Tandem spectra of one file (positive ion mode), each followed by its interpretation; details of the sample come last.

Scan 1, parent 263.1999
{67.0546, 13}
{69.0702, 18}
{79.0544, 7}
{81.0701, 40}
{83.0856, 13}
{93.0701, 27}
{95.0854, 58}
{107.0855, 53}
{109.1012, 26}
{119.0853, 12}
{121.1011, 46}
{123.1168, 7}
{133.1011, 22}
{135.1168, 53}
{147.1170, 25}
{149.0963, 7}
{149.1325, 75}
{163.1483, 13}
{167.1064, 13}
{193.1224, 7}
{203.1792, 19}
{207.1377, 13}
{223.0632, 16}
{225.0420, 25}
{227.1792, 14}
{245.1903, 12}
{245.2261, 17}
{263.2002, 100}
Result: Composition C17H27O2+; not identified further. Confidence 1.00. Retention time: 6.8 min.
Assigned peaks: m/z 263.2002 precursor; m/z 245.1903 C17H25O+ (H2O lost); m/z 227.1792 C17H23+ (2 H2O lost); m/z 207.1377 C13H19O2+ (C4H8 lost); m/z 203.1792 C15H23+ (C2H4O2 lost); m/z 193.1224 C12H17O2+ (C5H10 lost); m/z 167.1064 C10H15O2+ (C7H12 lost); m/z 163.1483 C12H19+; m/z 149.1325 C11H17+; m/z 149.0963 C10H13O+; m/z 147.1170 C11H15+; m/z 135.1168 C10H15+; m/z 133.1011 C10H13+; m/z 123.1168 C9H15+; m/z 121.1011 C9H13+; m/z 119.0853 C9H11+; m/z 109.1012 C8H13+; m/z 107.0855 C8H11+; m/z 95.0854 C7H11+; m/z 93.0701 C7H9+; m/z 83.0856 C6H11+; m/z 81.0701 C6H9+; m/z 79.0544 C6H7+; m/z 69.0702 C5H9+; m/z 67.0546 C5H7+

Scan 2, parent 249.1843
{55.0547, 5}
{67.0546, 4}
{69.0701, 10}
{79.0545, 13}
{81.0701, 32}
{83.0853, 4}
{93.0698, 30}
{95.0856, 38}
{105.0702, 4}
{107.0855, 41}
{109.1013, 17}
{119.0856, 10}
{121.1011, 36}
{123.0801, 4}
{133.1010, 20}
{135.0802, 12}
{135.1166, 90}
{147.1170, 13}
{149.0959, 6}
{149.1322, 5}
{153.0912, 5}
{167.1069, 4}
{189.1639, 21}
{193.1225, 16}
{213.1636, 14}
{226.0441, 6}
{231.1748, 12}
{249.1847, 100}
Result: Composition C16H25O2+; not identified further. Confidence 1.00. Retention time: 6.8 min.
Assigned peaks: m/z 249.1847 precursor; m/z 231.1748 C16H23O+ (H2O lost); m/z 213.1636 C16H21+ (2 H2O lost); m/z 193.1225 C12H17O2+ (C4H8 lost); m/z 189.1639 C14H21+ (C2H4O2 lost); m/z 167.1069 C10H15O2+ (C6H10 lost); m/z 153.0912 C9H13O2+ (C7H12 lost); m/z 149.1322 C11H17+; m/z 149.0959 C10H13O+; m/z 147.1170 C11H15+; m/z 135.1166 C10H15+; m/z 135.0802 C9H11O+; m/z 133.1010 C10H13+; m/z 123.0801 C8H11O+; m/z 121.1011 C9H13+; m/z 119.0856 C9H11+; m/z 109.1013 C8H13+; m/z 107.0855 C8H11+; m/z 105.0702 C8H9+; m/z 95.0856 C7H11+; m/z 93.0698 C7H9+; m/z 83.0853 C6H11+; m/z 81.0701 C6H9+; m/z 79.0545 C6H7+; m/z 69.0701 C5H9+; m/z 67.0546 C5H7+; m/z 55.0547 C4H7+

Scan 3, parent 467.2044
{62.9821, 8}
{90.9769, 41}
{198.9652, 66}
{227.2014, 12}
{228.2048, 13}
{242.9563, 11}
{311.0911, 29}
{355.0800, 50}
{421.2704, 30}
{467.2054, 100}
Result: No confident match or formula. Retention time: 6.8 min.

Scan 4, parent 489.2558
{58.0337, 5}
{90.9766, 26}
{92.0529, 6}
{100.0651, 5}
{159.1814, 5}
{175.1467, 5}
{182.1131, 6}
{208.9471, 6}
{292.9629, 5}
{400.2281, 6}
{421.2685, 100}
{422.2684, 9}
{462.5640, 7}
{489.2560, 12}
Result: Unknown. Retention time: 6.8 min.

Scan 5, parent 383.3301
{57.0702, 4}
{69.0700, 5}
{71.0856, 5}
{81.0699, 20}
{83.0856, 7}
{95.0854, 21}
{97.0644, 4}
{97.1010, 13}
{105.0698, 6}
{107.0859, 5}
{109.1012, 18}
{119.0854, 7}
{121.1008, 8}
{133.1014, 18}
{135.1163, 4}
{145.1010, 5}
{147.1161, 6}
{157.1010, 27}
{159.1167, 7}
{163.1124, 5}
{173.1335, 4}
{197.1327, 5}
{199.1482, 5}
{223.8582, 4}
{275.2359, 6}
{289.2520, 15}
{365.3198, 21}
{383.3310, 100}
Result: Composition C27H43O+; not identified further. Confidence 1.00. Retention time: 6.9 min.
Assigned peaks: m/z 383.3310 precursor; m/z 365.3198 C27H41+ (H2O lost); m/z 289.2520 C20H33O+ (C7H10 lost); m/z 275.2359 C19H31O+; m/z 199.1482 C15H19+; m/z 197.1327 C15H17+; m/z 163.1124 C11H15O+; m/z 159.1167 C12H15+; m/z 157.1010 C12H13+; m/z 147.1161 C11H15+; m/z 145.1010 C11H13+; m/z 135.1163 C10H15+; m/z 133.1014 C10H13+; m/z 121.1008 C9H13+; m/z 119.0854 C9H11+; m/z 109.1012 C8H13+; m/z 107.0859 C8H11+; m/z 105.0698 C8H9+; m/z 97.1010 C7H13+; m/z 97.0644 C6H9O+; m/z 95.0854 C7H11+; m/z 83.0856 C6H11+; m/z 81.0699 C6H9+; m/z 71.0856 C5H11+; m/z 69.0700 C5H9+; m/z 57.0702 C4H9+

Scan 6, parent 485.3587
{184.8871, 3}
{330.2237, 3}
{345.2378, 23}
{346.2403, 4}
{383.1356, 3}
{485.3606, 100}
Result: No confident match or formula. Retention time: 7.0 min.

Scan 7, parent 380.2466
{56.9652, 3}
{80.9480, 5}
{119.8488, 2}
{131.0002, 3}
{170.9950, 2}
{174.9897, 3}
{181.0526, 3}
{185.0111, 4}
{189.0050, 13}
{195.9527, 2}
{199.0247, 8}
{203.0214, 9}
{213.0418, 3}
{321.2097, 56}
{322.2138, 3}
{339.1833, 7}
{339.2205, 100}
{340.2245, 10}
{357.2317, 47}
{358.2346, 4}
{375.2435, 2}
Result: Unassigned. Retention time: 7.0 min.

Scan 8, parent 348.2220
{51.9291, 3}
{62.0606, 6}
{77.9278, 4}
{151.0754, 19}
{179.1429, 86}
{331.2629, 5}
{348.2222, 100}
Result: Not annotated. Retention time: 7.0 min.

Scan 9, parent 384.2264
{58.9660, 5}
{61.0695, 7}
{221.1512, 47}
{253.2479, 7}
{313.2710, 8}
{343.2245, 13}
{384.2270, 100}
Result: No confident match or formula. Retention time: 7.2 min.

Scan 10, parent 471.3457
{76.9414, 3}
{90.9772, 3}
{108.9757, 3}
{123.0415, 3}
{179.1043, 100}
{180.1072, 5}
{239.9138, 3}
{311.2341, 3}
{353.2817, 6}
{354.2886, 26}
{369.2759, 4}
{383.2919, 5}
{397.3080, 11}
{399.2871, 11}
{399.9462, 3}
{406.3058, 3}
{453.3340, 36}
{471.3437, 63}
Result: Unknown. Retention time: 7.7 min.

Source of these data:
Sample origin: Rattus norvegicus
Acquired on: Q Exactive
Preparation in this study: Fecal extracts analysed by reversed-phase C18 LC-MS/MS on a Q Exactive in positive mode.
Material: feces
Treatment: control diet
Setting: normal light-dark cycle
Project: ONR Primary - Rat - fecal
Keywords: ONR, Stool, metabolomics, sleep, GNPS
MassIVE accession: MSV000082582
